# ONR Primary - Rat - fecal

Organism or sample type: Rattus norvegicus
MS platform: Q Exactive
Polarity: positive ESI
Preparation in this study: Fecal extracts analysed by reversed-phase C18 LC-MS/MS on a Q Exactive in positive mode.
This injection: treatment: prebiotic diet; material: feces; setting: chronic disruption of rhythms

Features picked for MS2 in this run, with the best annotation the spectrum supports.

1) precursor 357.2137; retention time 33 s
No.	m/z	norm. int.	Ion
1	56.0016	3.3
2	70.0655	100.0	C4H8N+
3	72.0813	4.4	C4H10N+
4	84.0811	14.8	C5H10N+
5	86.0969	4.4	C5H12N+
6	113.8387	3.1
7	115.0863	3.4
8	118.0862	7.1	C5H12NO2+
9	129.1024	18.7	C6H13N2O+
10	141.1024	56.4	C7H13N2O+
11	143.0820	3.6
12	169.0976	82.9	C8H13N2O2+
13	189.1252	4.5
14	206.0430	3.5
15	240.1337	25.0	C11H18N3O3+
16	244.1292	6.8	C10H18N3O4+
17	335.6806	4.0
18	357.2153	8.0	C16H29N4O5+ precursor
Assignment: Ion C16H29N4O5+, likely [M+H]+ of C16H28N4O5; structure open. Class: Polypeptides. Estimated probability 1.00.
Structure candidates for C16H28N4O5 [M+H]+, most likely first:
  0.22 CC(NC(=O)C(C)NC(=O)C1CCCN1)C(=O)NC(C(=O)O)C(C)C (in silico)
  0.78 other

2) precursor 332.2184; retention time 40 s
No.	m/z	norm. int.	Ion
1	70.0658	5.7	C4H8N+
2	72.0812	25.6	C4H10N+
3	84.0810	6.1	C5H10N+
4	86.0967	100.0	C5H12N+
5	102.0549	6.5	C4H8NO2+
6	125.9343	5.1
7	129.1026	8.9	C6H13N2O+
8	165.8077	5.3
9	185.1643	39.0	C10H21N2O+
10	201.0870	7.5	C8H13N2O4+
11	213.1609	9.1	C11H21N2O2+
12	215.1399	11.1	C10H19N2O3+
13	295.0921	5.1
14	318.1956	4.9
Assignment: Ion C15H30N3O5+, likely [M+H]+ of C15H29N3O5; structure open. Estimated probability 0.96.
Structure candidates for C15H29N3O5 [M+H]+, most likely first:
  0.09 Leu-Val-Thr, CC(C)CC(N)C(=O)NC(C(=O)NC(C(=O)O)C(C)O)C(C)C
  0.03 Ile-Val-Thr, CCC(C)C(N)C(=O)NC(C(=O)NC(C(=O)O)C(C)O)C(C)C
  0.88 other

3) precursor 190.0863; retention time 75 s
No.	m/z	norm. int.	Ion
1	53.0136	3.5
2	116.9664	4.7
3	130.0654	6.9	C9H8N+ (C2H4O2 lost)
4	146.0602	100.0	C9H8NO+ (C2H4O lost)
5	147.0637	4.0
6	148.9769	4.3
7	162.0554	15.0	C9H8NO2+ (C2H4 lost)
8	167.9779	5.1
9	190.0863	19.9	C11H12NO2+ precursor
Assignment: Ion C11H12NO2+, likely [M+H]+ of C11H11NO2; structure open. Estimated probability 0.95.

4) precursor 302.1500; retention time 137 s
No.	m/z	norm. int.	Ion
1	55.0547	3.0
2	70.0656	2.7
3	72.0812	100.0	C4H10N+
4	86.0966	24.8	C5H12N+
5	105.0750	2.5
6	110.0720	3.6
7	132.1018	22.2	C6H14NO2+
8	143.1180	54.9	C7H15N2O+
9	157.1340	5.3
10	171.1129	43.6	C8H15N2O2+
11	173.1875	2.3
12	185.1289	3.5
13	197.8916	2.4
14	203.1394	24.3
15	275.2860	2.2
16	299.1587	2.3
17	302.1476	40.3	C16H20N3O3+ precursor
Assignment: Tentative composition C16H20N3O3+. Another ion of the same compound would help confirm this. Estimated probability 0.68.

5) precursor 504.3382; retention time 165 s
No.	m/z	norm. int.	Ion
1	70.0656	5.9
2	86.0966	23.2
3	87.0444	7.3	C4H7O2+
4	89.0599	100.0	C4H9O2+
5	129.1022	30.8
6	133.0859	79.0	C6H13O3+
7	164.1674	4.2
8	177.1120	20.9	C8H17O4+
9	242.1150	4.4
10	313.9275	4.0
11	459.2842	14.4
Assignment: The ion is C22H50NO11+. Class: Organooxygen compounds. Estimated probability 0.97.

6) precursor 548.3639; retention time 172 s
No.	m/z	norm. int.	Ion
1	70.0656	5.6
2	86.0967	9.4
3	87.0444	5.7	C4H7O2+
4	89.0599	100.0	C4H9O2+
5	104.0318	4.0
6	133.0863	64.0	C6H13O3+
7	177.1124	21.3	C8H17O4+
8	183.9453	4.5
9	345.1288	5.0
10	391.1523	5.3
11	403.3300	5.5
12	409.0911	4.9
13	468.2143	5.2
Assignment: Ion C24H54NO12+, likely [M+NH4]+ of C24H50O12; structure open. Class: Organooxygen compounds. Estimated probability 0.91.
Structure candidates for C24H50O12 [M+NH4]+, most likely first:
  0.13 CCOCCOCCOCCOCCOCCOCCOCCOCCOCCOCCOCCO (in silico)
  0.87 other

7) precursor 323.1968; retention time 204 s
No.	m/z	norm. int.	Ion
1	95.0857	3.8
2	108.0809	74.8	C7H10N+
3	124.0753	2.3
4	138.0916	3.1
5	150.0913	3.5
6	156.1023	10.6	C8H14NO2+
7	166.0866	8.8	C9H12NO2+
8	168.1021	100.0	C9H14NO2+
9	169.1055	7.6
10	180.1023	24.8	C10H14NO2+
11	221.0084	2.1
12	245.1645	3.0
13	305.1861	3.7
Assignment: Tentative composition C17H27N2O4+. Estimated probability 0.64.

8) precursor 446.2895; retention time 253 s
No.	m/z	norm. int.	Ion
1	75.0267	58.9
2	81.0701	57.8	C6H9+
3	95.0855	81.1	C7H11+
4	107.0856	56.4	C8H11+
5	109.1014	57.4	C8H13+
6	131.0857	46.7	C10H11+
7	133.1014	47.2	C10H13+
8	145.1010	51.4	C11H13+
9	157.1016	65.5	C12H13+
10	159.1175	53.0	C12H15+
11	199.1481	64.3	C15H19+
12	213.1641	47.3	C16H21+
13	253.1953	50.4	C19H25+
14	307.2430	97.8	C23H31+
15	325.2531	100.0	C23H33O+
16	335.2369	88.7	C24H31O+
17	353.2485	65.5	C24H33O2+ (C2H7NO3 lost)
18	428.2841	52.6
Assignment: The ion is C26H40NO5+. Class: Steroids and steroid derivatives. Estimated probability 0.99.

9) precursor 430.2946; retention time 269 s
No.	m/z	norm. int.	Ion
1	76.0396	50.3	C2H6NO2+
2	81.0701	13.5	C6H9+
3	95.0855	19.4	C7H11+
4	107.0854	15.7	C8H11+
5	145.1012	13.3	C11H13+
6	158.0814	33.4	C7H12NO3+ (*C(C)CCC(=O)NCC(=O)O)
7	159.1168	23.2	C12H15+
8	199.1482	23.9	C15H19+
9	209.1327	41.2	C16H17+
10	211.1484	18.6	C16H19+
11	213.1638	28.4	C16H21+
12	225.1635	14.1	C17H21+
13	227.1437	28.7	C16H19O+
14	227.1793	15.4	C17H23+
15	319.2422	48.4	C24H31+
16	337.2527	81.2	C24H33O+ (C2H7NO3 lost)
17	412.2853	100.0	C26H38NO3+ (H2O lost)
18	430.2997	15.0	C26H40NO4+ precursor
Assignment: Neutral formula C26H43NO6 ([M+H-2H2O]+); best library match glycocholic acid, SMILES CC(CCC(=O)NCC(=O)O)C1CCC2C3C(O)CC4CC(O)CCC4(C)C3CC(O)C12C. (Lipids and lipid-like molecules > Steroids and steroid derivatives)

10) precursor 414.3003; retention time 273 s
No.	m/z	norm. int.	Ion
1	76.0397	77.7	C2H6NO2+
2	81.0702	79.1	C6H9+
3	93.0700	27.2	C7H9+
4	95.0857	29.6	C7H11+
5	107.0855	28.1	C8H11+
6	133.1014	34.9	C10H13+
7	135.1169	36.4	C10H15+
8	147.1170	38.8	C11H15+
9	149.1328	34.5	C11H17+
10	158.0814	41.1	C7H12NO3+
11	159.1172	35.0	C12H15+
12	161.1327	55.1	C12H17+
13	175.1483	42.3	C13H19+
14	201.1640	45.0	C15H21+
15	215.1798	35.2	C16H23+
16	321.2579	38.0	C24H33+ (C2H7NO3 lost)
17	339.2687	64.1	C24H35O+ (C2H5NO2 lost)
18	414.3013	100.0	C26H40NO3+ precursor
Assignment: The ion is C26H40NO3+. Class: Steroids and steroid derivatives. Estimated probability 1.00.

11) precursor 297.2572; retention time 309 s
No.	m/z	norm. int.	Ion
1	81.0700	6.7	C6H9+
2	95.0856	12.9	C7H11+
3	107.0860	7.1	C8H11+
4	109.1012	6.9	C8H13+
5	133.1013	5.0	C10H13+
6	135.1167	6.4	C10H15+
7	145.1011	6.8	C11H13+
8	147.1168	4.8	C11H15+
9	149.1324	6.0	C11H17+
10	159.1166	4.5	C12H15+
11	161.1324	4.7	C12H17+
12	173.1323	4.7	C13H17+
13	187.1485	5.5	C14H19+
14	189.1637	5.3	C14H21+
15	201.1642	9.1	C15H21+ (C7H12 lost)
16	227.1796	5.2	C17H23+ (C5H10 lost)
17	241.1951	8.9	C18H25+ (C4H8 lost)
18	297.2571	100.0	C22H33+ precursor
Assignment: The ion is C22H33+. Estimated probability 0.94.

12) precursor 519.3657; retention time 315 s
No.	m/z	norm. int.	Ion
1	225.2658	3.3
2	253.7298	3.9
3	427.1033	3.6
4	501.3549	20.3	C29H50NaO5+ (H2O lost)
5	502.3600	3.6
6	519.3675	100.0	C29H52NaO6+ precursor
Assignment: The ion is C29H52NaO6+. Estimated probability 0.90.

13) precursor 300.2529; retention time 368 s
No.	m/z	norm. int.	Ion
1	57.0703	16.3	C4H9+
2	60.0665	3.2
3	62.0606	88.9	C2H8NO+
4	69.0704	4.0	C5H9+
5	78.9170	3.9
6	83.0859	6.4	C6H11+
7	86.0602	67.7	C4H8NO+
8	97.1015	7.7	C7H13+
9	129.8546	4.1
10	180.0111	4.0
11	199.1519	4.3
12	282.2433	100.0	C17H32NO2+ (H2O lost)
13	282.2753	11.4
14	300.2535	23.1	C17H34NO3+ precursor
Assignment: Ion C17H34NO3+, likely [M+H]+ of C17H33NO3; structure open. Estimated probability 0.85.
Structure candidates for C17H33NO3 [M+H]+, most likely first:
  0.06 CCCCCCCCCCCCC(=O)CC(=O)NCCO (in silico)
  0.03 2-[methyl(tetradecanoyl)amino]acetic acid, CCCCCCCCCCCCCC(=O)N(C)CC(=O)O
  0.03 CCCCC(=O)CCCCCCCCCC(=O)NCCO (in silico)
  0.88 other

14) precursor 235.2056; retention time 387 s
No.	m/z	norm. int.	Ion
1	51.9826	4.8
2	57.0705	12.3	C4H9+
3	67.0548	10.1	C5H7+
4	81.0703	29.9	C6H9+
5	95.0856	16.6	C7H11+
6	97.0645	7.0	C6H9O+
7	107.0858	12.1	C8H11+
8	109.1011	11.0	C8H13+
9	119.9041	7.1
10	123.1172	9.8	C9H15+
11	133.1013	8.6	C10H13+
12	135.1166	8.1	C10H15+
13	147.1173	8.3	C11H15+ (C5H12O lost)
14	217.1561	7.0
15	217.1951	44.0	C16H25+ (H2O lost)
16	225.8890	7.3
17	235.2057	100.0	C16H27O+ precursor
Assignment: The ion is C16H27O+. Estimated probability 0.98.

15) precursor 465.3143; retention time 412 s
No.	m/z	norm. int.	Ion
1	70.0654	12.8	C4H8N+
2	71.0495	16.1	C4H7O+
3	90.0373	7.8	C3H8NS+
4	101.0423	5.1	C5H9S+
5	118.0684	34.2	C5H12NS+
6	119.0527	7.4	C5H11OS+
7	120.0809	97.8	C8H10N+
8	120.9390	2.8
9	136.0792	100.0	C5H14NOS+
10	389.7343	3.3
11	447.3045	24.0	C26H43N2O2S+ (H2O lost)
Assignment: Ion C26H45N2O3S+, likely [M+H]+ of C26H44N2O3S; structure open. Class: Carboxylic acids and derivatives. Estimated probability 0.81.
Structure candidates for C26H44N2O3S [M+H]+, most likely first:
  0.17 CCCCCCCCCCCC(=O)NC(Cc1ccccc1)C(=O)NC(CO)CCSC (in silico)
  0.83 other

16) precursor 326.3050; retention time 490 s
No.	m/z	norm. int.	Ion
1	81.0703	3.0
2	90.9767	3.9
3	95.0856	4.7	C7H11+
4	108.9368	3.1
5	109.1012	2.3
6	266.2835	12.5
7	284.2948	100.0	C18H38NO+ (C2H2O lost)
8	285.2970	5.4
9	293.7881	2.6
10	326.3046	9.3	C20H40NO2+ precursor
Assignment: The ion is C20H40NO2+. Estimated probability 0.99.
